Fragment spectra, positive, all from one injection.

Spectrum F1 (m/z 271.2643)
271.2632  10000 [C17H35O2+ precursor], 57.0710  4697 [C4H9+], 103.0759  3208 [C5H11O2+], 71.0865  2859 [C5H11+], 117.0915  2203 [C6H13O2+], 69.0709  1979 [C5H9+], 83.0864  1809 [C6H11+], 85.1020  1777 [C6H13+], 97.1019  1289 [C7H13+], 55.0553  1069 [C4H7+]
Call: Ion C17H35O2+, likely [M+H]+ of C17H34O2; structure open. Class: Fatty Acyls. Estimated probability 0.99. RT 10.6 min.
Chance of each structure for C17H34O2 [M+H]+: 0.38 Methyl hexadecanoate, CCCCCCCCCCCCCCCC(=O)OC; 0.62 not listed

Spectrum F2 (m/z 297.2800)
69.0708  10000 [C5H9+], 135.1172  9175 [C10H15+], 247.2420  8999, 121.1013  8765 [C9H13+], 97.1018  8188 [C7H13+], 95.0861  7798 [C7H11+], 149.1326  6929 [C11H17+], 83.0865  6372 [C6H11+], 57.0709  5791 [C4H9+], 81.0707  5508 [C6H9+]
Call: Ion formula C19H37O2+; adduct and structure open. Class: Fatty Acyls. Estimated probability 1.00. RT 10.6 min.

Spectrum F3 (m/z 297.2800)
97.1018  10000 [C7H13+], 247.2420  9683, 83.0862  9600 [C6H11+], 135.1171  9556 [C10H15+], 121.1020  9541 [C9H13+], 149.1331  9512 [C11H17+], 69.0708  9282 [C5H9+], 95.0866  8311 [C7H11+], 57.0711  8228 [C4H9+], 71.0866  6899 [C5H11+]
Call: Ion formula C19H37O2+; adduct and structure open. Class: Fatty Acyls. Estimated probability 1.00. RT 10.6 min.

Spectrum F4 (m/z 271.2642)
271.2632  10000 [C17H35O2+ precursor], 57.0710  5137 [C4H9+], 103.0759  3650 [C5H11O2+], 71.0865  3076 [C5H11+], 69.0708  2014 [C5H9+], 117.0916  1887 [C6H13O2+], 83.0864  1644 [C6H11+], 85.1020  1644 [C6H13+], 97.1019  1309 [C7H13+], 55.0553  1166 [C4H7+]
Call: Ion C17H35O2+, likely [M+H]+ of C17H34O2; structure open. Class: Fatty Acyls. Estimated probability 0.99. RT 10.7 min.
Chance of each structure for C17H34O2 [M+H]+: 0.38 Methyl hexadecanoate, CCCCCCCCCCCCCCCC(=O)OC; 0.62 not listed

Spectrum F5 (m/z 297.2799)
135.1174  10000 [C10H15+], 95.0862  9194 [C7H11+], 83.0863  9185 [C6H11+], 247.2424  8018, 69.0708  7490 [C5H9+], 81.0708  7383 [C6H9+], 121.1016  7266 [C9H13+], 57.0709  7144 [C4H9+], 97.1018  6069 [C7H13+], 149.1326  5967 [C11H17+]
Call: Ion formula C19H37O2+; adduct and structure open. Class: Fatty Acyls. Estimated probability 1.00. RT 10.7 min.

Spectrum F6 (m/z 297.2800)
135.1173  10000 [C10H15+], 247.2419  8853, 95.0860  7744 [C7H11+], 83.0862  7432 [C6H11+], 69.0708  7217 [C5H9+], 121.1018  7163 [C9H13+], 149.1326  6123 [C11H17+], 71.0865  6055 [C5H11+], 265.2532  5601 [C18H33O+ (loss of CH4O)], 283.0302  5439
Call: Ion formula C19H37O2+; adduct and structure open. Class: Fatty Acyls. Estimated probability 1.00. RT 10.7 min.

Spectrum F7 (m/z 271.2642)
271.2631  10000 [C17H35O2+ precursor], 57.0709  5176 [C4H9+], 103.0759  3892 [C5H11O2+], 71.0865  3010 [C5H11+], 117.0915  2358 [C6H13O2+], 83.0864  2136 [C6H11+], 69.0709  2004 [C5H9+], 85.1019  1519 [C6H13+], 97.1019  1492 [C7H13+], 55.0552  1127 [C4H7+]
Call: Ion C17H35O2+, likely [M+H]+ of C17H34O2; structure open. Class: Fatty Acyls. Estimated probability 0.99. RT 10.7 min.
Chance of each structure for C17H34O2 [M+H]+: 0.38 Methyl hexadecanoate, CCCCCCCCCCCCCCCC(=O)OC; 0.62 not listed

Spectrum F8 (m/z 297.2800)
69.0709  10000 [C5H9+], 121.1018  9253 [C9H13+], 83.0864  9033 [C6H11+], 247.2436  8838 [C18H31+ (loss of CH6O2)], 135.1169  8496 [C10H15+], 149.1323  8242, 97.1018  8213 [C7H13+], 95.0862  7754 [C7H11+], 57.0709  7290 [C4H9+], 109.1015  5752 [C8H13+]
Call: Ion formula C19H37O2+; adduct and structure open. Estimated probability 1.00. RT 10.7 min.

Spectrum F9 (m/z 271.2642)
271.2631  10000 [C17H35O2+ precursor], 57.0710  4773 [C4H9+], 103.0759  3555 [C5H11O2+], 71.0864  2708 [C5H11+], 69.0708  2104 [C5H9+], 117.0914  2007 [C6H13O2+], 83.0864  1906 [C6H11+], 85.1020  1606 [C6H13+], 55.0553  1278 [C4H7+], 97.1019  1223 [C7H13+]
Call: Ion C17H35O2+, likely [M+H]+ of C17H34O2; structure open. Class: Fatty Acyls. Estimated probability 0.99. RT 10.7 min.
Chance of each structure for C17H34O2 [M+H]+: 0.38 Methyl hexadecanoate, CCCCCCCCCCCCCCCC(=O)OC; 0.62 not listed

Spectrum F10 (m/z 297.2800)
69.0709  10000 [C5H9+], 97.1020  8794 [C7H13+], 95.0863  8608 [C7H11+], 83.0865  8359 [C6H11+], 247.2425  8105, 135.1175  7773 [C10H15+], 149.1327  7573 [C11H17+], 121.1016  6855 [C9H13+], 111.1177  5889 [C8H15+], 57.0709  5332 [C4H9+]
Call: Ion formula C19H37O2+; adduct and structure open. Estimated probability 1.00. RT 10.7 min.

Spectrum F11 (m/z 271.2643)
271.2632  10000 [C17H35O2+ precursor], 57.0709  4741 [C4H9+], 103.0759  3960 [C5H11O2+], 71.0864  3145 [C5H11+], 83.0863  1819 [C6H11+], 117.0914  1803 [C6H13O2+], 69.0709  1658 [C5H9+], 85.1020  1501 [C6H13+], 97.1019  1212 [C7H13+], 55.0553  1193 [C4H7+]
Call: Ion C17H35O2+, likely [M+H]+ of C17H34O2; structure open. Estimated probability 0.99. RT 10.8 min.
Chance of each structure for C17H34O2 [M+H]+: 0.38 Methyl hexadecanoate, CCCCCCCCCCCCCCCC(=O)OC; 0.62 not listed

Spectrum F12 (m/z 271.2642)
271.2632  10000 [C17H35O2+ precursor], 57.0709  5688 [C4H9+], 103.0760  3896 [C5H11O2+], 71.0864  2979 [C5H11+], 69.0708  2301 [C5H9+], 117.0915  2230 [C6H13O2+], 83.0864  2129 [C6H11+], 85.1020  1761 [C6H13+], 97.1020  1383 [C7H13+], 55.0553  1164 [C4H7+]
Call: Ion C17H35O2+, likely [M+H]+ of C17H34O2; structure open. Class: Fatty Acyls. Estimated probability 0.99. RT 10.8 min.
Chance of each structure for C17H34O2 [M+H]+: 0.38 Methyl hexadecanoate, CCCCCCCCCCCCCCCC(=O)OC; 0.62 not listed

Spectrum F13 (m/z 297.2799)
83.0863  10000 [C6H11+], 69.0709  9141 [C5H9+], 247.2423  9038, 97.1022  8159 [C7H13+], 135.1172  7979 [C10H15+], 121.1015  7871 [C9H13+], 95.0863  7368 [C7H11+], 57.0709  6587 [C4H9+], 71.0864  6074 [C5H11+], 81.0707  5820 [C6H9+]
Call: Ion formula C19H37O2+; adduct and structure open. Class: Fatty Acyls. Estimated probability 1.00. RT 10.8 min.

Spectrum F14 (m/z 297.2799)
69.0707  10000 [C5H9+], 247.2415  9839, 57.0710  9248 [C4H9+], 135.1170  8989 [C10H15+], 95.0861  8950 [C7H11+], 81.0707  8633 [C6H9+], 97.1019  8257 [C7H13+], 83.0862  7676 [C6H11+], 149.1328  7388 [C11H17+], 71.0864  6636 [C5H11+]
Call: Ion formula C19H37O2+; adduct and structure open. Class: Fatty Acyls. Estimated probability 1.00. RT 10.8 min.

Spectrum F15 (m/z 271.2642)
271.2631  10000 [C17H35O2+ precursor], 57.0709  5664 [C4H9+], 103.0759  3230 [C5H11O2+], 71.0865  3037 [C5H11+], 117.0915  2196 [C6H13O2+], 69.0709  2101 [C5H9+], 83.0863  2064 [C6H11+], 85.1020  1729 [C6H13+], 97.1020  1476 [C7H13+], 55.0553  1417 [C4H7+]
Call: Ion C17H35O2+, likely [M+H]+ of C17H34O2; structure open. Class: Fatty Acyls. Estimated probability 0.99. RT 10.9 min.
Chance of each structure for C17H34O2 [M+H]+: 0.38 Methyl hexadecanoate, CCCCCCCCCCCCCCCC(=O)OC; 0.62 not listed

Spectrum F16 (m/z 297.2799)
97.1018  10000 [C7H13+], 69.0708  9507 [C5H9+], 247.2415  8672, 121.1014  8013 [C9H13+], 57.0709  7930 [C4H9+], 135.1168  7803 [C10H15+], 83.0863  6548 [C6H11+], 109.1017  5332 [C8H13+], 149.1328  5200 [C11H17+], 71.0865  5122 [C5H11+]
Call: Ion formula C19H37O2+; adduct and structure open. Class: Fatty Acyls. Estimated probability 1.00. RT 10.9 min.

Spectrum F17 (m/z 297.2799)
69.0709  10000 [C5H9+], 135.1169  8833 [C10H15+], 83.0865  8691 [C6H11+], 247.2425  8428 [C18H31+ (loss of CH6O2)], 149.1323  7725, 95.0862  6670 [C7H11+], 121.1017  6396 [C9H13+], 57.0709  5479 [C4H9+], 81.0708  5439 [C6H9+], 97.1018  4993 [C7H13+]
Call: Ion formula C19H37O2+; adduct and structure open. Estimated probability 1.00. RT 10.9 min.

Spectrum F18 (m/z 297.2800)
83.0862  10000 [C6H11+], 135.1168  9746 [C10H15+], 97.1018  9580 [C7H13+], 69.0708  8760 [C5H9+], 95.0863  8730 [C7H11+], 149.1323  8115, 121.1016  8062 [C9H13+], 57.0710  7739 [C4H9+], 247.2423  7715, 81.0708  7441 [C6H9+]
Call: Ion formula C19H37O2+; adduct and structure open. Class: Fatty Acyls. Estimated probability 1.00. RT 10.9 min.

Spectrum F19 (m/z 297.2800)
121.1018  10000 [C9H13+], 83.0863  9985 [C6H11+], 247.2408  9883, 69.0710  9043 [C5H9+], 57.0709  7925 [C4H9+], 95.0862  7705 [C7H11+], 97.1019  7500 [C7H13+], 81.0708  7285 [C6H9+], 135.1173  7139 [C10H15+], 149.1329  6650 [C11H17+]
Call: Ion formula C19H37O2+; adduct and structure open. Class: Fatty Acyls. Estimated probability 1.00. RT 10.9 min.

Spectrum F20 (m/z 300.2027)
89.0605  10000 [C4H9O2+ (*CCOCCO)], 133.0862  5903 [C6H13O3+ (*CCOCCOCCO)], 283.1760  1981 [C12H27O7+ (loss of NH3)], 177.1124  1770, 255.1161  431
Call: Best structure, with high confidence: Hexaethylene glycol, OCCOCCOCCOCCOCCOCCO (C12H26O7, [M+NH4]+). Class: Organooxygen compounds. Estimated probability 0.94. RT 11.0 min.
Chance of each structure for C12H26O7 [M+NH4]+: 0.94 Hexaethylene glycol, OCCOCCOCCOCCOCCOCCO; 0.06 not listed

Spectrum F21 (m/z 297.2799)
97.1018  10000 [C7H13+], 135.1171  9565 [C10H15+], 95.0860  8770 [C7H11+], 69.0708  8223 [C5H9+], 83.0864  7930 [C6H11+], 247.2422  7886, 121.1016  7344 [C9H13+], 57.0709  6680 [C4H9+], 149.1328  6284 [C11H17+], 81.0708  6196 [C6H9+]
Call: Ion formula C19H37O2+; adduct and structure open. Estimated probability 1.00. RT 11.0 min.

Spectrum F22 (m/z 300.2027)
89.0604  10000 [C4H9O2+ (*CCOCCO)], 133.0863  5718 [C6H13O3+ (*CCOCCOCCO)], 177.1132  1445, 283.1765  1364 [C12H27O7+ (loss of NH3)]
Call: Best structure, with high confidence: Hexaethylene glycol, OCCOCCOCCOCCOCCOCCO (C12H26O7, [M+NH4]+). Class: Organooxygen compounds. Estimated probability 0.93. RT 11.0 min.
Chance of each structure for C12H26O7 [M+NH4]+: 0.93 Hexaethylene glycol, OCCOCCOCCOCCOCCOCCO; 0.07 not listed

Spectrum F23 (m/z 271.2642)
271.2632  10000 [C17H35O2+ precursor], 57.0710  4644 [C4H9+], 103.0760  3369 [C5H11O2+], 71.0865  2708 [C5H11+], 117.0914  2065 [C6H13O2+], 83.0863  1605 [C6H11+], 69.0709  1604 [C5H9+], 97.1019  1357 [C7H13+], 85.1019  1238 [C6H13+], 55.0553  1143 [C4H7+]
Call: Ion C17H35O2+, likely [M+H]+ of C17H34O2; structure open. Class: Fatty Acyls. Estimated probability 0.99. RT 11.0 min.
Chance of each structure for C17H34O2 [M+H]+: 0.38 Methyl hexadecanoate, CCCCCCCCCCCCCCCC(=O)OC; 0.62 not listed

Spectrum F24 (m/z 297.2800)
83.0864  10000 [C6H11+], 121.1013  9180 [C9H13+], 135.1170  9150 [C10H15+], 247.2429  8350 [C18H31+ (loss of CH6O2)], 149.1321  7344, 97.1018  7173 [C7H13+], 69.0709  6880 [C5H9+], 265.2531  5815, 57.0709  5796 [C4H9+], 81.0707  5391 [C6H9+]
Call: Ion formula C19H37O2+; adduct and structure open. Class: Fatty Acyls. Estimated probability 1.00. RT 11.0 min.

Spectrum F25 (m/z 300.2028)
89.0604  10000 [C4H9O2+ (*CCOCCO)], 133.0861  6367 [C6H13O3+ (*CCOCCOCCO)], 177.1124  1399, 283.1759  1333 [C12H27O7+ (loss of NH3)]
Call: Best structure, with high confidence: Hexaethylene glycol, OCCOCCOCCOCCOCCOCCO (C12H26O7, [M+NH4]+). Estimated probability 0.94. RT 11.0 min.
Chance of each structure for C12H26O7 [M+NH4]+: 0.94 Hexaethylene glycol, OCCOCCOCCOCCOCCOCCO; 0.06 not listed

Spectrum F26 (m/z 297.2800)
121.1016  10000 [C9H13+], 69.0709  8975 [C5H9+], 135.1170  8921 [C10H15+], 83.0864  8457 [C6H11+], 95.0862  8267 [C7H11+], 97.1019  8247 [C7H13+], 247.2421  8042, 57.0709  7354 [C4H9+], 81.0707  6807 [C6H9+], 109.1020  5430 [C8H13+]
Call: Ion formula C19H37O2+; adduct and structure open. Class: Fatty Acyls. Estimated probability 1.00. RT 11.0 min.

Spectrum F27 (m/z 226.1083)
226.1082  10000 [C11H16NO4+ precursor], 208.0982  3523 [C11H14NO3+ (loss of H2O)], 138.0916  1681 [C8H12NO+ (loss of C3H4O3)], 162.0917  554 [C10H12NO+ (loss of CH2O2 + H2O)], 208.1346  543, 179.9539  442, 149.9451  395
Call: Ion C11H16NO4+, likely [M+H]+ of C11H15NO4; structure open. Estimated probability 0.95. RT 11.0 min.

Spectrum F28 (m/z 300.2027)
89.0604  10000 [C4H9O2+ (*CCOCCO)], 133.0861  6270 [C6H13O3+ (*CCOCCOCCO)], 283.1759  1782 [C12H27O7+ (loss of NH3)], 177.1131  1626, 255.1128  442
Call: Best structure, with high confidence: Hexaethylene glycol, OCCOCCOCCOCCOCCOCCO (C12H26O7, [M+NH4]+). Class: Organooxygen compounds. Estimated probability 0.93. RT 11.1 min.
Chance of each structure for C12H26O7 [M+NH4]+: 0.93 Hexaethylene glycol, OCCOCCOCCOCCOCCOCCO; 0.07 not listed

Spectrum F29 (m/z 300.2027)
89.0604  10000 [C4H9O2+ (*CCOCCO)], 133.0860  6816 [C6H13O3+ (*CCOCCOCCO)], 283.1744  2435, 177.1118  1294
Call: Best structure, with high confidence: Hexaethylene glycol, OCCOCCOCCOCCOCCOCCO (C12H26O7, [M+NH4]+). Class: Organooxygen compounds. Estimated probability 0.94. RT 11.1 min.
Chance of each structure for C12H26O7 [M+NH4]+: 0.94 Hexaethylene glycol, OCCOCCOCCOCCOCCOCCO; 0.06 not listed

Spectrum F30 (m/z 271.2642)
271.2632  10000 [C17H35O2+ precursor], 57.0710  5664 [C4H9+], 103.0760  3909 [C5H11O2+], 71.0865  3108 [C5H11+], 69.0709  2424 [C5H9+], 117.0915  2222 [C6H13O2+], 85.1019  1796 [C6H13+], 83.0863  1710 [C6H11+], 97.1018  1378 [C7H13+], 55.0553  1108 [C4H7+]
Call: Ion C17H35O2+, likely [M+H]+ of C17H34O2; structure open. Estimated probability 0.99. RT 11.1 min.
Chance of each structure for C17H34O2 [M+H]+: 0.38 Methyl hexadecanoate, CCCCCCCCCCCCCCCC(=O)OC; 0.62 not listed

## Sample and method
Organism: Streptomyces coelicolor
Mass spectrometer: Diones UltiMate 3000
Preparation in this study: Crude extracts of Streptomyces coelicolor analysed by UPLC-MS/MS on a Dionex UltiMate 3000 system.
Project: Streptomyces data August 2019
Accession: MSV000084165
